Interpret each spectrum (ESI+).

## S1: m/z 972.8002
203.179; 18 / 263.235; 15 / 269.226; 21 C20H29+ / 287.237; 19 C20H31O+ / 337.274; 65 C21H37O3+ / 599.501; 469 C39H67O4+ / 601.516; 26 C39H69O4+ / 623.502; 263 C41H67O4+ / 624.506; 17 / 625.513; 28
627.523; 16 / 649.513; 17 / 650.522; 26 / 651.524; 28 / 903.742; 61 C59H99O6+ (loss of C4H7N) / 920.771; 47 C59H102NO6+ (loss of C4H4) / 955.768; 25 C63H103O6+ (loss of NH3) / 972.795; 999 C63H106NO6+ (precursor)
Which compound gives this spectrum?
C63H106NO6+; most likely C63H102O6 as [M+NH4]+. No structure assigned. Retention 602 s.

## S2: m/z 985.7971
59.062; 56 / 599.499; 29 / 623.501; 30 / 624.506; 22 / 625.510; 31 / 626.525; 22 / 627.525; 27 / 649.513; 16 / 650.515; 42 C42H68NO4+ / 651.521; 45
900.713; 37 / 903.726; 36 / 925.679; 64 / 925.723; 38 / 927.739; 33 / 955.766; 41 / 972.792; 999 / 985.796; 938 C63H105N2O6+ (precursor)
Which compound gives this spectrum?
Composition C63H105N2O6+; not identified further. This ion alone may not settle the call. Retention 603 s.

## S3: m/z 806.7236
184.072; 102 / 507.439; 51 C32H59O4+ / 509.456; 162 C32H61O4+ / 519.439; 13 C33H59O4+ / 521.457; 44 C33H61O4+ / 533.456; 120 C34H61O4+ / 535.473; 152 C34H63O4+ / 547.472; 151 C35H63O4+ / 549.488; 48 C35H65O4+ / 551.504; 17 C35H67O4+
561.487; 122 C36H65O4+ / 563.504; 32 C36H67O4+ / 575.501; 74 C37H67O4+ / 577.519; 15 C37H69O4+ / 589.523; 24 C38H69O4+ / 603.531; 10 C39H71O4+ / 789.673; 14 / 806.723; 999 C50H96NO6+ (precursor)
What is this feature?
triacylglycerol; TG 47:2; C50H92O6; [M+NH4]+. Retention 603 s.

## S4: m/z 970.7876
203.179; 5 / 311.237; 7 C22H31O+ / 313.253; 6 C22H33O+ / 313.273; 6 C19H37O3+ / 339.289; 12 C21H39O3+ / 623.503; 130 C41H67O4+ / 625.519; 120 C41H69O4+ / 647.502; 7 C43H67O4+ / 649.519; 84 C43H69O4+ / 651.535; 7 C43H71O4+
671.503; 15 C45H67O4+ / 673.520; 7 C45H69O4+ / 697.518; 20 C47H69O4+ / 901.724; 7 C59H97O6+ (loss of C4H7N) / 937.794; 35 / 953.759; 40 C63H101O6+ (loss of NH3) / 970.784; 999 C63H104NO6+ (precursor)
Annotation?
Composition C63H104NO6+; not identified further. Retention 610 s.

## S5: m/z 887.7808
59.062; 56 / 245.228; 20 / 263.237; 45 C18H31O+ / 265.253; 16 / 313.274; 18 / 319.263; 16 / 337.274; 30 / 339.292; 14 / 573.486; 384 / 575.502; 999
577.517; 30 / 582.839; 21 / 599.503; 554 / 601.518; 429 / 603.539; 15 / 837.729; 26 / 855.746; 99 / 887.781; 512 C55H103N2O6+ (precursor)
What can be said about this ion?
Composition C55H103N2O6+; not identified further. This ion alone may not settle the call. Retention 614 s.

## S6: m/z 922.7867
287.238; 29 / 295.243; 41 C22H31+ / 313.257; 105 / 337.275; 42 C21H37O3+ / 339.291; 44 C21H39O3+ / 575.503; 927 C37H67O4+ / 577.519; 154 C37H69O4+ / 599.502; 40 C39H67O4+ / 601.519; 490 C39H69O4+ / 603.534; 29
623.505; 225 C41H67O4+ / 625.520; 292 C41H69O4+ / 649.520; 308 C43H69O4+ / 651.536; 102 C43H71O4+ / 887.750; 30 / 905.760; 340 C59H101O6+ (loss of NH3) / 919.829; 39 / 922.782; 999 C59H104NO6+ (precursor)
Annotation?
[M+NH4]+ of TG 56:7, C59H100O6 (rule-based lipid annotation). Retention 617 s.

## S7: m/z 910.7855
561.486; 29 C36H65O4+ / 563.503; 190 C36H67O4+ / 575.503; 39 C37H67O4+ / 577.518; 26 C37H69O4+ / 587.503; 29 C38H67O4+ / 589.518; 158 C38H69O4+ / 601.518; 26 C39H69O4+ / 603.536; 28 C39H71O4+ / 611.503; 41 C40H67O4+ / 613.518; 18 C40H69O4+
623.502; 19 C41H67O4+ / 625.519; 31 C41H69O4+ / 637.518; 28 C42H69O4+ / 651.535; 17 C43H71O4+ / 860.769; 21 C54H102NO6+ (loss of C4H2) / 892.847; 13 / 893.759; 55 C58H101O6+ (loss of NH3) / 910.786; 999 C58H104NO6+ (precursor)
What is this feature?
triacylglycerol; TG 55:6; C58H100O6; [M+NH4]+. Retention 622 s.

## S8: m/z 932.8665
102.128; 173 / 203.180; 36 / 265.253; 39 / 269.227; 34 / 287.237; 40 C20H31O+ / 339.289; 118 C21H39O3+ / 575.501; 76 C37H67O4+ / 577.518; 461 C37H69O4+ / 601.521; 79 / 603.534; 999 C39H71O4+
623.500; 60 / 625.518; 544 / 627.532; 92 / 651.534; 199 / 889.767; 29 / 907.776; 114 / 924.802; 177 / 932.862; 580 C59H114NO6+ (precursor)
Best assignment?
C59H114NO6+; most likely C59H110O6 as [M+NH4]+. No structure assigned. Retention 627 s.

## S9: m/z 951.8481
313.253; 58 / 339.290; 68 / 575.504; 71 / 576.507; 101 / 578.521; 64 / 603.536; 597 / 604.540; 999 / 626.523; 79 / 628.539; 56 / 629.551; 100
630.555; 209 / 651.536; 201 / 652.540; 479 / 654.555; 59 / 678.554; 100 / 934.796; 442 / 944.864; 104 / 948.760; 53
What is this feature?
No annotation. Retention 630 s.

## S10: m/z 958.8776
102.128; 376 / 339.289; 24 C21H39O3+ / 575.505; 22 C37H67O4+ / 576.506; 32 / 578.522; 22 / 603.535; 181 C39H71O4+ / 604.539; 306 / 626.521; 20 / 628.541; 17 / 629.550; 29 C41H73O4+
630.555; 66 / 651.536; 76 / 652.539; 183 / 654.557; 20 / 678.556; 34 / 934.794; 75 / 951.822; 240 / 958.879; 999 C61H116NO6+ (precursor)
Best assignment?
Composition C61H116NO6+; not identified further. Likely class: Glycerolipids. Retention 630 s.

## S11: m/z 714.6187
135.117; 55 C10H15+ / 147.118; 77 C11H15+ / 161.133; 91 C12H17+ / 175.149; 54 C13H19+ / 203.180; 39 / 215.180; 39 / 233.227; 48 C17H29+ / 243.212; 80 C18H27+ / 257.227; 46 C19H29+ / 259.243; 51 C19H31+
287.274; 54 C21H35+ / 369.352; 999 C27H45+ / 370.157; 52 / 370.451; 39 / 370.758; 71 / 370.901; 53 / 697.594; 60 C49H77O2+ (loss of NH3) / 714.617; 215 C49H80NO2+ (precursor)
What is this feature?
[M+NH4]+ of CE 22:6, C49H76O2 (rule-based lipid annotation). Retention 631 s.

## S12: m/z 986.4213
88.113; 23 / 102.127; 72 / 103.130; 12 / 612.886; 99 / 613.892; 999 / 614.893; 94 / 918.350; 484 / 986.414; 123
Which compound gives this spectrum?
Unknown. Retention 632 s.

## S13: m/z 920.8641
88.113; 84 / 239.238; 15 / 265.251; 12 / 549.488; 21 / 551.504; 439 C35H67O4+ / 577.520; 999 C37H69O4+ / 578.521; 28 / 579.535; 15 / 850.784; 89 C53H104NO6+ (loss of C5H10) / 920.859; 423 C58H114NO6+ (precursor)
Best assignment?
C58H114NO6+; most likely C58H110O6 as [M+NH4]+. No structure assigned. Retention 640 s.

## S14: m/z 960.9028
88.112; 25 / 102.128; 260 / 247.240; 11 / 263.235; 9 / 265.251; 33 C18H33O+ / 339.288; 22 / 575.502; 132 C37H67O4+ / 577.516; 185 C37H69O4+ / 601.516; 237 / 603.532; 809 C39H71O4+
605.547; 283 C39H73O4+ / 629.548; 248 / 631.564; 38 C41H75O4+ / 885.792; 30 / 902.816; 18 / 943.799; 11 / 960.893; 999 C61H118NO6+ (precursor)
What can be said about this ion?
Composition C61H118NO6+; not identified further. Retention 643 s.

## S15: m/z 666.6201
135.116; 58 C10H15+ / 147.116; 79 C11H15+ / 161.132; 92 C12H17+ / 175.147; 54 C13H19+ / 189.163; 38 / 203.179; 40 / 215.179; 39 / 233.226; 48 C17H29+ / 243.210; 79 C18H27+ / 257.226; 47 C19H29+
259.242; 52 C19H31+ / 287.273; 54 C21H35+ / 368.176; 39 / 369.351; 999 C27H45+ / 370.157; 45 / 370.757; 60 / 370.900; 45 / 666.617; 215 C45H80NO2+ (precursor)
What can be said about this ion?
Fragments are those of a cholesteryl ester. Mass fits CE 18:2, C45H76O2, as [M+NH4]+. The chain is known only by its carbons and double bonds. Retention 644 s.

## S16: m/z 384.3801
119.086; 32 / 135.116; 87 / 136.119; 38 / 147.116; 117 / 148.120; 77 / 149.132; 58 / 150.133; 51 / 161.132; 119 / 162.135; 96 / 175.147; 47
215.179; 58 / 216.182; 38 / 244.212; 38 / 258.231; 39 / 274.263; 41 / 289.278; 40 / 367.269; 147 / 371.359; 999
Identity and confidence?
No confident match or formula. Retention 646 s.

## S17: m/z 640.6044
135.116; 28 / 147.115; 42 / 161.133; 38 / 162.134; 16 / 175.147; 25 / 189.163; 19 / 203.179; 17 / 233.229; 24 / 257.223; 16 / 259.239; 25
273.258; 18 / 367.270; 34 / 369.352; 999 C27H45+ / 371.356; 45 / 384.294; 20 / 384.335; 99 / 384.371; 415 / 640.605; 154 C43H78NO2+ (precursor)
Identity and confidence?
Lipid: CE 16:1 (C43H74O2, [M+NH4]+). Retention 647 s.

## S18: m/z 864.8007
265.254; 5 / 383.366; 9 / 549.486; 6 / 551.502; 31 C35H67O4+ / 563.504; 67 C36H67O4+ / 565.521; 237 C36H69O4+ / 577.519; 313 C37H69O4+ / 579.535; 22 C37H71O4+ / 591.533; 383 C38H71O4+ / 593.556; 11
605.551; 39 C39H73O4+ / 607.567; 5 / 671.575; 71 / 687.554; 20 / 687.604; 29 / 864.803; 999 C54H106NO6+ (precursor)
Annotation?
Lipid: TG 51:1 (C54H102O6, [M+NH4]+). Retention 648 s.

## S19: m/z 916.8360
575.504; 17 C37H67O4+ / 577.518; 22 C37H69O4+ / 589.519; 36 C38H69O4+ / 591.534; 60 C38H71O4+ / 593.550; 7 / 601.519; 102 C39H69O4+ / 603.535; 108 C39H71O4+ / 605.551; 8 / 615.535; 23 C40H71O4+ / 617.552; 270 C40H73O4+
619.566; 123 C40H75O4+ / 629.548; 32 C41H73O4+ / 631.567; 24 C41H75O4+ / 643.566; 28 C42H75O4+ / 890.817; 70 C56H108NO6+ (loss of C2H2) / 898.896; 17 / 899.806; 32 C58H107O6+ (loss of NH3) / 916.835; 999 C58H110NO6+ (precursor)
What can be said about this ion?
Composition C58H110NO6+; not identified further. Likely class: Glycerolipids. Retention 650 s.

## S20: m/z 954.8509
315.268; 10 C22H35O+ / 339.290; 11 C21H39O3+ / 577.518; 31 C37H69O4+ / 603.535; 39 C39H71O4+ / 605.551; 79 C39H73O4+ / 617.551; 14 C40H73O4+ / 627.535; 48 C41H71O4+ / 629.551; 21 C41H73O4+ / 631.566; 89 C41H75O4+ / 633.581; 42 C41H77O4+
653.551; 57 C43H73O4+ / 655.567; 114 C43H75O4+ / 657.580; 12 C43H77O4+ / 681.583; 46 C45H77O4+ / 916.835; 28 C58H110NO6+ (loss of C3H2) / 919.810; 12 C61H107O5+ (loss of H2O + NH3) / 937.823; 115 C61H109O6+ (loss of NH3) / 954.848; 999 C61H112NO6+ (precursor)
Best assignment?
Composition C61H112NO6+; not identified further. Likely class: Glycerolipids. Retention 650 s.

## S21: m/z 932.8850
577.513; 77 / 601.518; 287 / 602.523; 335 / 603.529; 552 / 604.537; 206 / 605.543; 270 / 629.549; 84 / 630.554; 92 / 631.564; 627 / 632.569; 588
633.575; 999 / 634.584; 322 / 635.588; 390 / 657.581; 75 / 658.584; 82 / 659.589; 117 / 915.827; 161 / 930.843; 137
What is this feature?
Unassigned. Retention 658 s.

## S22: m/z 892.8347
563.504; 51 C36H67O4+ / 577.520; 161 C37H69O4+ / 579.535; 36 / 591.534; 134 C38H71O4+ / 593.550; 237 C38H73O4+ / 601.517; 30 / 605.550; 135 C39H73O4+ / 607.568; 23 / 619.565; 232 C40H75O4+ / 633.581; 33
845.678; 12 / 871.772; 999 / 892.833; 972 C56H110NO6+ (precursor)
Annotation?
triacylglycerol; TG 53:1; C56H106O6; [M+NH4]+. Retention 660 s.

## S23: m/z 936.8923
88.113; 204 / 563.501; 35 / 565.519; 8 / 577.519; 89 / 579.535; 21 / 591.532; 103 / 593.547; 155 C38H73O4+ / 605.552; 80 / 607.565; 11 / 619.565; 168
623.500; 11 / 633.576; 22 / 651.537; 11 / 845.680; 11 / 857.705; 8 / 871.769; 58 / 892.831; 541 C56H110NO6+ (loss of C3H8) / 936.893; 999 C59H118NO6+ (precursor)
Which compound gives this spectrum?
Composition C59H118NO6+; not identified further. Retention 660 s.

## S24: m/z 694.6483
135.116; 16 / 147.116; 23 / 149.131; 10 / 161.132; 28 / 175.148; 17 / 189.163; 10 / 203.179; 13 / 215.179; 12 / 243.211; 24 / 257.226; 17
261.257; 11 / 287.273; 14 / 369.352; 414 C27H45+ / 397.383; 999 C29H49+ / 579.534; 227 / 668.632; 22 / 694.649; 336 C47H84NO2+ (precursor)
Identity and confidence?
Composition C47H84NO2+; not identified further. Likely class: Steroids and steroid derivatives. Retention 662 s.

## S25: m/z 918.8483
369.351; 22 C27H45+ / 397.383; 76 C29H49+ / 575.503; 114 C37H67O4+ / 577.518; 19 C37H69O4+ / 579.534; 32 C37H71O4+ / 589.520; 27 C38H69O4+ / 591.535; 24 C38H71O4+ / 603.535; 59 C39H71O4+ / 605.553; 28 C39H73O4+ / 613.893; 27
617.551; 45 C40H73O4+ / 619.566; 116 C40H75O4+ / 621.582; 145 C40H77O4+ / 631.566; 40 C41H75O4+ / 633.581; 15 C41H77O4+ / 645.581; 131 C42H77O4+ / 694.649; 20 / 918.849; 999 C58H112NO6+ (precursor)
What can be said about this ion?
[M+NH4]+ of TG 55:2, C58H108O6 (rule-based lipid annotation). Retention 663 s.

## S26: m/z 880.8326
239.236; 6 / 523.474; 9 / 535.546; 5 / 551.503; 183 C35H67O4+ / 565.556; 62 C37H73O3+ / 575.503; 13 / 578.524; 9 / 579.535; 290 C37H71O4+ / 580.534; 9 / 581.542; 7
589.555; 42 / 593.551; 97 C38H73O4+ / 606.551; 9 / 607.566; 466 C39H75O4+ / 635.597; 12 / 845.792; 5 / 862.823; 56 C55H108NO5+ (loss of H2O) / 880.833; 999 C55H110NO6+ (precursor)
Identity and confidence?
Lipid: TG 52:0 (C55H106O6, [M+NH4]+). Sum composition; the individual chains are not resolved. Retention 666 s.

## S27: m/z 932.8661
265.252; 12 / 575.504; 123 C37H67O4+ / 577.519; 220 C37H69O4+ / 603.535; 407 C39H71O4+ / 605.550; 123 C39H73O4+ / 631.566; 196 C41H75O4+ / 633.580; 703 C41H77O4+ / 635.598; 177 C41H79O4+ / 659.597; 338 C43H79O4+ / 661.613; 17
911.803; 51 / 915.839; 42 C59H111O6+ (loss of NH3) / 929.871; 24 / 932.861; 999 C59H114NO6+ (precursor)
Annotation?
Level 3: TG 56:2 | C59H110O6 | [M+NH4]+. Only the total of carbons and double bonds is known. Retention 668 s.

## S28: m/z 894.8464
184.073; 57 / 579.534; 273 C37H71O4+ / 592.572; 10 / 595.586; 13 / 596.598; 8 / 597.484; 8 / 607.566; 540 C39H75O4+ / 619.595; 9 / 620.585; 8 / 621.582; 22 C40H77O4+
635.598; 9 / 649.619; 9 / 725.508; 8 / 784.583; 522 / 859.712; 10 / 859.732; 7 / 877.719; 9 / 894.848; 999 C56H112NO6+ (precursor)
Identity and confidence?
Lipid: TG 53:0 (C56H108O6, [M+NH4]+). Retention 676 s.

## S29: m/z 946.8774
561.488; 7 C36H65O4+ / 575.504; 111 C37H67O4+ / 577.520; 11 C37H69O4+ / 579.535; 20 C37H71O4+ / 589.518; 8 C38H69O4+ / 603.534; 69 C39H71O4+ / 607.568; 43 C39H75O4+ / 617.551; 10 C40H73O4+ / 631.566; 7 C41H75O4+ / 645.581; 28 C42H77O4+
647.597; 106 C42H79O4+ / 649.614; 138 C42H81O4+ / 659.599; 9 C43H79O4+ / 673.612; 113 C44H81O4+ / 687.629; 7 C45H83O4+ / 784.583; 7 / 894.851; 72 C56H112NO6+ (loss of C4H4) / 946.880; 999 C60H116NO6+ (precursor)
Best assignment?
Composition C60H116NO6+; not identified further. Retention 676 s.

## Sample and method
Species: Mus musculus
Time: 10 months
Material: plasma
Treatment: maternal Western diet plus BPA
Title: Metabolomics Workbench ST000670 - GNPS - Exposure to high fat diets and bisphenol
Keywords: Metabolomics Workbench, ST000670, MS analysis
